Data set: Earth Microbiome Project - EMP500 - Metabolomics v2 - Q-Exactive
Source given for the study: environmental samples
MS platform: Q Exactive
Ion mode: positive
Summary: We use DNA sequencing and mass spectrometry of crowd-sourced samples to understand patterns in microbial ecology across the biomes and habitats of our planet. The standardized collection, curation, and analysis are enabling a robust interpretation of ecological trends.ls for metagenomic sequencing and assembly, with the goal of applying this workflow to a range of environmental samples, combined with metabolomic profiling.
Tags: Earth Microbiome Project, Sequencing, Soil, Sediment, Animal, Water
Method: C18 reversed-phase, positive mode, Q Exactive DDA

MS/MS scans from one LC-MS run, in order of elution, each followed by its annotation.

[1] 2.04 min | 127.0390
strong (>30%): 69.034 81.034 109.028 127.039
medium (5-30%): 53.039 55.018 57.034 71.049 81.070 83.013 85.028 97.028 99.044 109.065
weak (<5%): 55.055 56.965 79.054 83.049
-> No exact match. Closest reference: Monomethyl glutaric acid, COC(=O)CCCC(=O)O ([M+H-H2O]+ 129.0546), shifted by -2.0157 (-H2). That gives C6H7O3+. The scaffold is a hypothesis.
Peak assignments: 53.039 C4H5+ (C2H2O3 lost); 55.018 C3H3O+ (C3H4O2 lost); 55.055 C4H7+ (C2O3 lost); 57.034 C3H5O+ (C3H2O2 lost); 69.034 C4H5O+ (C2H2O2 lost); 71.049 C4H7O+ (C2O2 lost); 81.034 C5H5O+ (CH2O2 lost); 83.013 C4H3O2+ (C2H4O lost); 83.049 C5H7O+ (CO2 lost); 85.028 C4H5O2+ (C2H2O lost); 97.028 C5H5O2+ (CH2O lost); 99.044 C5H7O2+ (CO lost); 109.028 C6H5O2+ (H2O lost); 127.039 C6H7O3+ precursor

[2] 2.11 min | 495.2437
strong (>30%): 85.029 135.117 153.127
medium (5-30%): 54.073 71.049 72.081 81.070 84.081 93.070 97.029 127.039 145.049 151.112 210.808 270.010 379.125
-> Composition C22H39O12+; not identified further.
Peak assignments: 71.049 C4H7O+; 81.070 C6H9+; 85.029 C4H5O2+; 93.070 C7H9+; 97.029 C5H5O2+; 127.039 C6H7O3+; 135.117 C10H15+; 145.049 C6H9O4+; 151.112 C10H15O+; 153.127 C10H17O+

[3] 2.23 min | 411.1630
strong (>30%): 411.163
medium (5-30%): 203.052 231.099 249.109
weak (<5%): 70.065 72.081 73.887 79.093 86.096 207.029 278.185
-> C18H28NaO9+; most likely C18H28O9 as [M+Na]+. No structure assigned.
Peak assignments: 203.052 C6H12NaO6+; 207.029 C10H7O5+; 231.099 C12H16NaO3+; 249.109 C12H18NaO4+; 411.163 C18H28NaO9+ precursor
Possible structures for C18H28O9 [M+Na]+ (probability): 0.10 beta-Glucopyranosyl-11-hydroxyjasmonic acid, CC(C=CCC1C(=O)CCC1CC(=O)O)OC1OC(CO)C(O)C(O)C1O; 0.08 CC=CC(CC1C(=O)CCC1CC(=O)O)OC1OC(CO)C(O)C(O)C1O; 0.82 not listed

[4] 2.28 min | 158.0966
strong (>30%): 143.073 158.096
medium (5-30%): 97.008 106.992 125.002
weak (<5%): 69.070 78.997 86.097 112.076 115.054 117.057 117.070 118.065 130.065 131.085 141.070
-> Composition C11H12N+; not identified further. Possibly formed in the source.
Peak assignments: 130.065 C9H8N+ (C2H4 lost); 131.085 C10H11+ (HCN lost); 143.073 C10H9N+•; 158.096 C11H12N+ precursor

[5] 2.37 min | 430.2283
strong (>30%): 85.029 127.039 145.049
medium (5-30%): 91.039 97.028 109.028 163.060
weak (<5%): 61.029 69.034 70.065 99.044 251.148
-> C17H36NO11+; most likely C17H32O11 as [M+NH4]+. No structure assigned. Class: Fatty Acyls.
Peak assignments: 61.029 C2H5O2+; 69.034 C4H5O+; 85.029 C4H5O2+; 91.039 C3H7O3+; 97.028 C5H5O2+; 109.028 C6H5O2+; 127.039 C6H7O3+; 145.049 C6H9O4+; 163.060 C6H11O5+
Possible structures for C17H32O11 [M+NH4]+ (probability): 0.07 CCCCCOC1OC(CO)C(OC2OC(CO)C(O)C(O)C2O)C(O)C1O; 0.04 CCCC(C)OC1OC(COC2OC(CO)C(O)C(O)C2O)C(O)C(O)C1O; 0.03 Isopentyl gentiobioside, CC(C)CCOC1OC(COC2OC(CO)C(O)C(O)C2O)C(O)C(O)C1O; 0.86 not listed

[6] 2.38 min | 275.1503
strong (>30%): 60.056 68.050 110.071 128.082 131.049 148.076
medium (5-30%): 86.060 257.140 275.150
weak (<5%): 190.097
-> Best ion formula, uncertain: C14H19N4O2+.
Peak assignments: 68.050 C4H6N+; 86.060 C4H8NO+; 110.071 C5H8N3+; 128.082 C5H10N3O+; 131.049 C9H7O+; 148.076 C9H10NO+; 257.140 C14H17N4O+ (H2O lost); 275.150 C14H19N4O2+ precursor

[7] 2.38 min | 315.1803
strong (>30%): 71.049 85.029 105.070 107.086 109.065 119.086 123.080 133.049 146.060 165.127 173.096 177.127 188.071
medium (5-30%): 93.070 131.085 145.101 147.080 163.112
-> Composition C16H27O6+; not identified further.
Peak assignments: 71.049 C4H7O+; 85.029 C4H5O2+; 93.070 C7H9+; 105.070 C8H9+; 107.086 C8H11+; 109.065 C7H9O+; 119.086 C9H11+; 123.080 C8H11O+; 131.085 C10H11+; 133.049 C5H9O4+; 145.101 C11H13+; 147.080 C10H11O+; 163.112 C11H15O+; 165.127 C11H17O+; 173.096 C12H13O+; 177.127 C12H17O+

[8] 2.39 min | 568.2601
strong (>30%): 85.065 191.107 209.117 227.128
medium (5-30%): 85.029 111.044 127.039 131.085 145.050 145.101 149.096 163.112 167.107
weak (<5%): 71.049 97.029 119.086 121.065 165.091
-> C24H42NO14+; most likely C24H38O14 as [M+NH4]+. No structure assigned. Class: Fatty Acyls.
Peak assignments: 85.029 C4H5O2+; 85.065 C5H9O+; 97.029 C5H5O2+; 111.044 C6H7O2+; 119.086 C9H11+; 127.039 C6H7O3+; 131.085 C10H11+; 145.050 C6H9O4+; 145.101 C11H13+; 149.096 C10H13O+; 163.112 C11H15O+; 165.091 C10H13O2+; 167.107 C10H15O2+; 191.107 C12H15O2+; 209.117 C12H17O3+; 227.128 C12H19O4+
Possible structures for C24H38O14 [M+NH4]+ (probability): 0.06 O=C(O)CC1CCC(=O)C1CC=CCCOC1OC(COC2OC(CO)C(O)C(O)C2O)C(O)C(O)C1O (in silico); 0.04 O=C(O)CC1CCC(=O)C1CC=CCCOC1OC(CO)C(O)C(O)C1OC1OC(CO)C(O)C(O)C1O (in silico); 0.03 CC=CC(CC1C(=O)CCC1CC(=O)O)OC1OC(CO)C(OC2OC(CO)C(O)C(O)C2O)C(O)C1O; 0.87 not listed

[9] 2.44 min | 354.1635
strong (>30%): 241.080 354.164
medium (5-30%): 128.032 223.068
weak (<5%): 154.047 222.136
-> C14H25N3NaO6+; most likely C14H25N3O6 as [M+Na]+. No structure assigned.
Peak assignments: 128.032 C3H7NNaO3+; 154.047 C5H9NNaO3+; 223.068 C8H12N2NaO4+; 241.080 C8H14N2NaO5+; 354.164 C14H25N3NaO6+ precursor

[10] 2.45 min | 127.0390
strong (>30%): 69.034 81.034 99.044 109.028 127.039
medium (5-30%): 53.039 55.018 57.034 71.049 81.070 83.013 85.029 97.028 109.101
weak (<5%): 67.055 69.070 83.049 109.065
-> Level 3: related to the [M+H-H2O]+ ion of 3,4-dihydroxyphenylglycol, OCC(O)c1ccc(O)c(O)c1, with -C2H2 (-26.0157 Da). Ion formula C6H7O3+. Treat the relationship as a lead only.
Peak assignments: 53.039 C4H5+ (C2H2O3 lost); 57.034 C3H5O+ (C3H2O2 lost); 69.034 C4H5O+ (C2H2O2 lost); 71.049 C4H7O+ (C2O2 lost); 81.034 C5H5O+ (CH2O2 lost); 83.013 C4H3O2+ (C2H4O lost); 83.049 C5H7O+ (CO2 lost); 85.029 C4H5O2+ (C2H2O lost); 97.028 C5H5O2+ (CH2O lost); 99.044 C5H7O2+ (CO lost); 109.028 C6H5O2+ (H2O lost); 127.039 C6H7O3+ precursor

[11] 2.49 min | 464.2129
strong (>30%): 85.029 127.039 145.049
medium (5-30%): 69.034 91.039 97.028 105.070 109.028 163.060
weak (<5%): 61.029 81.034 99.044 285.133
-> C20H34NO11+; most likely C20H30O11 as [M+NH4]+. No structure assigned. Class: Organooxygen compounds.
Peak assignments: 61.029 C2H5O2+; 69.034 C4H5O+; 85.029 C4H5O2+; 91.039 C3H7O3+; 97.028 C5H5O2+; 105.070 C8H9+; 109.028 C6H5O2+; 127.039 C6H7O3+; 145.049 C6H9O4+; 163.060 C6H11O5+
Possible structures for C20H30O11 [M+NH4]+ (probability): 0.13 OCC1OC(OCC2OC(OCCc3ccccc3)C(O)C(O)C2O)C(O)C(O)C1O; 0.07 Phenethyl sophoroside, OCC1OC(OC2C(OCCc3ccccc3)OC(CO)C(O)C2O)C(O)C(O)C1O; 0.80 not listed

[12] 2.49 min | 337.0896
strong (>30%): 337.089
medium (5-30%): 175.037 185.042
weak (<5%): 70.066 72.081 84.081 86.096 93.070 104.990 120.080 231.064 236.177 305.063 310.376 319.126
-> C14H18NaO8+; most likely C14H18O8 as [M+Na]+. No structure assigned.
Peak assignments: 175.037 C8H8NaO3+; 185.042 C6H10NaO5+; 305.063 C13H14NaO7+ (CH4O lost); 337.089 C14H18NaO8+ precursor
Possible structures for C14H18O8 [M+Na]+ (probability): 0.46 COC(=O)c1ccccc1OC1OC(CO)C(O)C(O)C1O; 0.54 not listed

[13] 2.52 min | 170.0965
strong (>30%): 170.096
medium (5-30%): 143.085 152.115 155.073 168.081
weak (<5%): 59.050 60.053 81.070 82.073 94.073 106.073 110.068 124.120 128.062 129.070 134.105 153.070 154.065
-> Composition C12H12N+; not identified further.
Peak assignments: 81.070 C6H9+ (C6H3N lost); 128.062 C10H8+•; 129.070 C10H9+ (C2H3N lost); 143.085 C11H11+ (HCN lost); 153.070 C12H9+ (NH3 lost); 154.065 C11H8N+ (CH4 lost); 155.073 C11H9N+•; 170.096 C12H12N+ precursor

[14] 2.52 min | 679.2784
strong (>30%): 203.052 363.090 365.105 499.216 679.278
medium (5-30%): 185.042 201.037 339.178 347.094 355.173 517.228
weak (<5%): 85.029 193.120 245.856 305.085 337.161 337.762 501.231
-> C28H48NaO17+; most likely C28H48O17 as [M+Na]+. No structure assigned.
Peak assignments: 85.029 C4H5O2+; 185.042 C6H10NaO5+; 201.037 C6H10NaO6+; 203.052 C6H12NaO6+; 305.085 C10H18NaO9+; 339.178 C16H28NaO6+; 347.094 C12H20NaO10+; 355.173 C16H28NaO7+; 363.090 C12H20NaO11+; 365.105 C12H22NaO11+; 499.216 C22H36NaO11+; 501.231 C22H38NaO11+; 517.228 C24H37O12+; 679.278 C28H48NaO17+ precursor

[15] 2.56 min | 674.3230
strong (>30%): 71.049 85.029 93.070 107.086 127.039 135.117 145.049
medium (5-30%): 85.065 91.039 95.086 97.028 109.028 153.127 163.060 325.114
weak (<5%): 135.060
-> C28H52NO17+; most likely C28H48O17 as [M+NH4]+. No structure assigned.
Peak assignments: 71.049 C4H7O+; 85.029 C4H5O2+; 85.065 C5H9O+; 91.039 C3H7O3+; 93.070 C7H9+; 95.086 C7H11+; 97.028 C5H5O2+; 107.086 C8H11+; 109.028 C6H5O2+; 127.039 C6H7O3+; 135.117 C10H15+; 145.049 C6H9O4+; 153.127 C10H17O+; 163.060 C6H11O5+

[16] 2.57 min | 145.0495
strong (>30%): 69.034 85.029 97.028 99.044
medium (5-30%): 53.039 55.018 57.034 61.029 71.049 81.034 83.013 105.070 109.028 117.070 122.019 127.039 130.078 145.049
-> Level 3: related to the [M+H-H2O]+ ion of Monomethyl glutaric acid, COC(=O)CCCC(=O)O, with +O (+15.9949 Da). That gives C6H9O4+. The formula is firmer than the structure. May be an in-source fragment of 15.
Peak assignments: 53.039 C4H5+ (C2H4O4 lost); 55.018 C3H3O+ (C3H6O3 lost); 57.034 C3H5O+ (C3H4O3 lost); 61.029 C2H5O2+ (C4H4O2 lost); 69.034 C4H5O+ (C2H4O3 lost); 71.049 C4H7O+ (C2H2O3 lost); 81.034 C5H5O+ (CH2O2 + H2O lost); 85.029 C4H5O2+ (C2H4O2 lost); 97.028 C5H5O2+ (CH4O2 lost); 99.044 C5H7O2+ (CH2O2 lost); 127.039 C6H7O3+ (H2O lost); 145.049 C6H9O4+ precursor

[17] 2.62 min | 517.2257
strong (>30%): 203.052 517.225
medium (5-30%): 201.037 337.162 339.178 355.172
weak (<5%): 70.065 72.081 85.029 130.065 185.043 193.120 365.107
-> C22H38NaO12+; most likely C22H38O12 as [M+Na]+. No structure assigned.
Peak assignments: 185.043 C6H10NaO5+; 193.120 C10H18NaO2+; 201.037 C6H10NaO6+; 203.052 C6H12NaO6+; 337.162 C16H26NaO6+; 339.178 C16H28NaO6+; 355.172 C16H28NaO7+; 517.225 C22H38NaO12+ precursor
Possible structures for C22H38O12 [M+Na]+ (probability): 0.11 C=CC(C)(CCC=C(C)COC1OC(CO)C(O)C(O)C1O)OC1OC(CO)C(O)C(O)C1O (in silico); 0.05 CC(=CCOC1OC(CO)C(O)C(O)C1O)CCC=C(C)COC1OC(CO)C(O)C(O)C1O; 0.84 not listed

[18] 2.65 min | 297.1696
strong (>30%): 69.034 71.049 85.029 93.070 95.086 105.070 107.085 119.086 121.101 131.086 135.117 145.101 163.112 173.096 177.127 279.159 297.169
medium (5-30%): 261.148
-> Composition C16H25O5+; not identified further.
Peak assignments: 69.034 C4H5O+; 71.049 C4H7O+; 85.029 C4H5O2+; 93.070 C7H9+; 95.086 C7H11+; 105.070 C8H9+; 107.085 C8H11+; 119.086 C9H11+; 121.101 C9H13+; 131.086 C10H11+; 135.117 C10H15+; 145.101 C11H13+; 163.112 C11H15O+; 177.127 C12H17O+; 261.148 C16H21O3+ (2 H2O lost); 279.159 C16H23O4+ (H2O lost); 297.169 C16H25O5+ precursor

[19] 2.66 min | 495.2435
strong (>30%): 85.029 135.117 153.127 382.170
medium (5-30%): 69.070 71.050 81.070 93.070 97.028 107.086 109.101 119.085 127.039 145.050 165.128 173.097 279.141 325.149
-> Composition C22H39O12+; not identified further.
Peak assignments: 69.070 C5H9+; 71.050 C4H7O+; 81.070 C6H9+; 85.029 C4H5O2+; 93.070 C7H9+; 97.028 C5H5O2+; 107.086 C8H11+; 109.101 C8H13+; 119.085 C9H11+; 127.039 C6H7O3+; 135.117 C10H15+; 145.050 C6H9O4+; 153.127 C10H17O+; 165.128 C11H17O+; 173.097 C12H13O+; 325.149 C13H25O9+

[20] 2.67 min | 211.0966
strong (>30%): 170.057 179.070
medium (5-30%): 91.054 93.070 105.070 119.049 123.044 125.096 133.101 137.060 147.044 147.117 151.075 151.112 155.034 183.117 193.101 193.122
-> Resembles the [M+H]+ spectrum of 4-Allyl-2,6-dimethoxyphenol (C=CCc1cc(OC)c(O)c(OC)c1, m/z 195.1016); the precursor differs by +O. So [M+H]+ of C11H14O4. The link is tentative.
Peak assignments: 91.054 C7H7+; 105.070 C8H9+; 119.049 C8H7O+ (C3H8O3 lost); 123.044 C7H7O2+ (C4H8O2 lost); 137.060 C8H9O2+ (C3H6O2 lost); 147.044 C9H7O2+ (C2H8O2 lost); 151.075 C9H11O2+ (C2H4O2 lost); 155.034 C7H7O4+ (C4H8 lost); 170.057 C8H10O4+•; 179.070 C10H11O3+ (CH4O lost)

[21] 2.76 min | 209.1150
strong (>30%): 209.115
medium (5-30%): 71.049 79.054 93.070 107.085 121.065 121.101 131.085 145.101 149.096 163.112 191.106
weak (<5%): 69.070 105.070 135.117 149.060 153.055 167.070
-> Composition C10H18NaO3+; not identified further. Another ion of the same compound would help confirm this.
Peak assignments: 69.070 C5H9+; 71.049 C4H7O+; 79.054 C6H7+; 93.070 C7H9+; 105.070 C8H9+; 107.085 C8H11+; 121.065 C8H9O+ (C2H9NaO2 lost); 121.101 C9H13+ (CH5NaO3 lost); 131.085 C10H11+ (H7NaO3 lost); 135.117 C10H15+ (H3NaO3 lost); 149.096 C10H13O+ (H5NaO2 lost); 209.115 C10H18NaO3+ precursor

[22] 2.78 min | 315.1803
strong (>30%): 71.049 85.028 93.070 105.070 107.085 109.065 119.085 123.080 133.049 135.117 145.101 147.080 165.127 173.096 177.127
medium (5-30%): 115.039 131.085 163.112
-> Composition C16H27O6+; not identified further.
Peak assignments: 71.049 C4H7O+; 85.028 C4H5O2+; 93.070 C7H9+; 105.070 C8H9+; 107.085 C8H11+; 109.065 C7H9O+; 115.039 C5H7O3+; 119.085 C9H11+; 123.080 C8H11O+; 131.085 C10H11+; 133.049 C5H9O4+; 135.117 C10H15+; 145.101 C11H13+; 147.080 C10H11O+; 163.112 C11H15O+; 165.127 C11H17O+; 173.096 C12H13O+; 177.127 C12H17O+

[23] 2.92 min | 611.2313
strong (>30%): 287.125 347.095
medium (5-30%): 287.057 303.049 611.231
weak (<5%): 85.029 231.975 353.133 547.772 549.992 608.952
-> C27H40NaO14+; most likely C27H40O14 as [M+Na]+. No structure assigned.
Peak assignments: 85.029 C4H5O2+; 287.125 C15H20NaO4+; 303.049 C15H11O7+; 347.095 C12H20NaO10+; 611.231 C27H40NaO14+ precursor

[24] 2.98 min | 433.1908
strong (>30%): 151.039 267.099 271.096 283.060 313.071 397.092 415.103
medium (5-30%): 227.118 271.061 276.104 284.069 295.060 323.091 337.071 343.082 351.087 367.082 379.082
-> Unknown.

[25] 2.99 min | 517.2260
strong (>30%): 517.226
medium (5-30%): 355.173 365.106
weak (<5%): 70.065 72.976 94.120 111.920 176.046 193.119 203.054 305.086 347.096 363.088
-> C22H38NaO12+; most likely C22H38O12 as [M+Na]+. No structure assigned.
Peak assignments: 193.119 C10H18NaO2+; 203.054 C6H12NaO6+; 347.096 C12H20NaO10+; 355.173 C16H28NaO7+; 365.106 C12H22NaO11+; 517.226 C22H38NaO12+ precursor

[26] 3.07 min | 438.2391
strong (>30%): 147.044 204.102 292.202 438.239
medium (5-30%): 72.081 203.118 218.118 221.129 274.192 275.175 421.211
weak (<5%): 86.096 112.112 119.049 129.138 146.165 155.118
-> Composition C25H32N3O4+; not identified further.
Peak assignments: 72.081 C4H10N+; 147.044 C9H7O2+; 203.118 C12H15N2O+; 204.102 C12H14NO2+; 218.118 C13H16NO2+; 221.129 C12H17N2O2+; 274.192 C16H24N3O+; 275.175 C16H23N2O2+; 292.202 C16H26N3O2+; 421.211 C25H29N2O4+ (NH3 lost); 438.239 C25H32N3O4+ precursor

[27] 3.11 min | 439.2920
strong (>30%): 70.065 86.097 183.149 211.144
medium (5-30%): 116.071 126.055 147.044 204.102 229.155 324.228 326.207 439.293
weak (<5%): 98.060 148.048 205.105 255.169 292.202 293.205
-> C22H39N4O5+; most likely C22H38N4O5 as [M+H]+. No structure assigned. Class: Polypeptides.
Peak assignments: 70.065 C4H8N+; 86.097 C5H12N+; 116.071 C5H10NO2+; 126.055 C6H8NO2+; 147.044 C9H7O2+; 183.149 C10H19N2O+; 204.102 C12H14NO2+; 211.144 C11H19N2O2+; 229.155 C11H21N2O3+; 324.228 C17H30N3O3+; 326.207 C16H28N3O4+; 439.293 C22H39N4O5+ precursor
Possible structures for C22H38N4O5 [M+H]+ (probability): 0.07 CC(C)CC(N)C(=O)N1CCCC1C(=O)NC(CC(C)C)C(=O)N1CCCC1C(=O)O (in silico); 0.04 CCC(C)C(N)C(=O)N1CCCC1C(=O)NC(CC(C)C)C(=O)N1CCCC1C(=O)O (in silico); 0.03 CCC(C)C(NC(=O)C1CCCN1C(=O)C(N)CC(C)C)C(=O)N1CCCC1C(=O)O (in silico); 0.86 not listed

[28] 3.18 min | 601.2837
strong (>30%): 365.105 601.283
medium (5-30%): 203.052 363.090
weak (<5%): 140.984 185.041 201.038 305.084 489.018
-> C27H46NaO13+; most likely C27H46O13 as [M+Na]+. No structure assigned. Class: Prenol lipids.
Peak assignments: 203.052 C6H12NaO6+; 363.090 C12H20NaO11+; 365.105 C12H22NaO11+; 601.283 C27H46NaO13+ precursor

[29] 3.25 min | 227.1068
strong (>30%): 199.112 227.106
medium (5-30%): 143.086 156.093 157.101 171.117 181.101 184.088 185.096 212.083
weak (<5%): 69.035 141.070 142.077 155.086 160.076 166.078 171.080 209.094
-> Composition C15H15O2+; not identified further.
Peak assignments: 141.070 C11H9+ (C4H6O2 lost); 143.086 C11H11+ (C4H4O2 lost); 156.093 C12H12+•; 157.101 C12H13+ (C3H2O2 lost); 171.080 C12H11O+ (C3H4O lost); 171.117 C13H15+ (C2O2 lost); 181.101 C14H13+ (CH2O2 lost); 184.088 C13H12O+•; 185.096 C13H13O+ (C2H2O lost); 199.112 C14H15O+ (CO lost); 212.083 C14H12O2+•; 227.106 C15H15O2+ precursor
